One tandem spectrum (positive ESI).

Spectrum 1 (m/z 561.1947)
369.1674 100.0 <C20H26NaO5+>, 387.1780 52.2 <C20H28NaO6+>, 381.1526 39.4 <C17H26NaO8+>, 529.2042 24.3, 215.0166 19.6 <C6H8NaO7+>, 543.1820 13.1 <C26H32NaO11+>, 429.1891 7.5 <C22H30NaO7+>, 215.0522 6.5 <C7H12NaO6+>, 207.1004 5.5 <C10H16NaO3+>, 349.1281 4.9, 399.1453 3.9, 411.1791 3.1, 381.2004 2.6, 163.0754 2.5
Assignment: Likely formula C26H34O12 ([M+Na]+, ion C26H34NaO12+). RT 359 s.

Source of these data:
Sample origin: Penstemon hirsutus
Instrument: Orbitrap Fusion
Study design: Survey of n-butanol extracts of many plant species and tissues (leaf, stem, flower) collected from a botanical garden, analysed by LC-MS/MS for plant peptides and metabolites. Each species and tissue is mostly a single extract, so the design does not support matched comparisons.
Material: flower
Setting: botanical garden, adult live plants
Study: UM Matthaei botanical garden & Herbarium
Keywords: Plant peptides
